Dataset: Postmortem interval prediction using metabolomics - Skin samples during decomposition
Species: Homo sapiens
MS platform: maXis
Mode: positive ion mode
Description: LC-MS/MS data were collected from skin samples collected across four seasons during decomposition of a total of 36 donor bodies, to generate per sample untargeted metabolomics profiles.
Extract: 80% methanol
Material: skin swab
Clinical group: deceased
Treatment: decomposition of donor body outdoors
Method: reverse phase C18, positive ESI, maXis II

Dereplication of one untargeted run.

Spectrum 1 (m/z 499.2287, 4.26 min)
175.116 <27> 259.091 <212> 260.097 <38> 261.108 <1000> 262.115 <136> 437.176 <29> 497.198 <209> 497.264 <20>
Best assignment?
Ion formula C26H36NaO8+; adduct and structure open. (p = 0.94)

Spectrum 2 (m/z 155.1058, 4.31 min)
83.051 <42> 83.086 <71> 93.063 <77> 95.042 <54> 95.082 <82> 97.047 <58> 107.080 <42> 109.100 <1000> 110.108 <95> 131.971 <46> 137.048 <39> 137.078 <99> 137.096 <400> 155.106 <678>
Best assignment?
Peaks explained: 137.096 C9H13O+, 109.100 C8H13+, 83.086 C6H11+. C9H15O2+; most likely C9H14O2 as [M+H]+. No structure assigned. (p = 0.94).
Chance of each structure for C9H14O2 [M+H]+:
  23% 4-methyl-2-propan-2-yl-2,3-dihydropyran-6-one, CC1=CC(=O)OC(C(C)C)C1
  16% 2-nonen-4-olide, CCCCCC1C=CC(=O)O1
  4% 2-butan-2-yl-2,3-dihydropyran-6-one, CCC(C)C1CC=CC(=O)O1
  3% 2-butyl-3-methyl-2H-furan-5-one, CCCCC1OC(=O)C=C1C
  3% 2-(3-methylcyclohexen-1-yl)acetic acid, CC1C=C(CC(=O)O)CCC1
  51% something else

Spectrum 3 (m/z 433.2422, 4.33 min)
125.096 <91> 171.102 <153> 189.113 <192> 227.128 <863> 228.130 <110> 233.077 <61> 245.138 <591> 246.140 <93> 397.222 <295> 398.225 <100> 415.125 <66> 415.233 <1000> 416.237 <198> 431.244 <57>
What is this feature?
Fragments: 415.233 C21H35O8+, 227.128 C12H19O4+. Ion formula probably C21H37O9+.

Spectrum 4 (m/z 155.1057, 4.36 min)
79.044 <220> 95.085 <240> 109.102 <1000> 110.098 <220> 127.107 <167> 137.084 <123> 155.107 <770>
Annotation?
C9H15O2+; most likely C9H14O2 as [M+H]+. No structure assigned. (p = 0.95).
Chance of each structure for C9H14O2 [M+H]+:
  18% CC1=C(O)C(=O)CC(C)(C)C1
  7% 5-methyl-3a,4,5,6,7,7a-hexahydro-3H-1-benzofuran-2-one, CC1CCC2OC(=O)CC2C1
  6% 2,3,4-trimethylhexa-2,4-dienoic acid, CC=C(C)C(C)=C(C)C(=O)O
  5% (2-Hydroxymethyl-cyclohexyl)-acetic acid lactone, O=C1CC2CCCCC2CO1
  64% something else

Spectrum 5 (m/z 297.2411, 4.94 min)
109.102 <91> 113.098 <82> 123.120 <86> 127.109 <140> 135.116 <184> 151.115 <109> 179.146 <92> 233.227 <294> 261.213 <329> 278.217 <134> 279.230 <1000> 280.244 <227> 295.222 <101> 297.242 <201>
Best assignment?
Ion formula C18H33O3+; adduct and structure open. (p = 0.98)
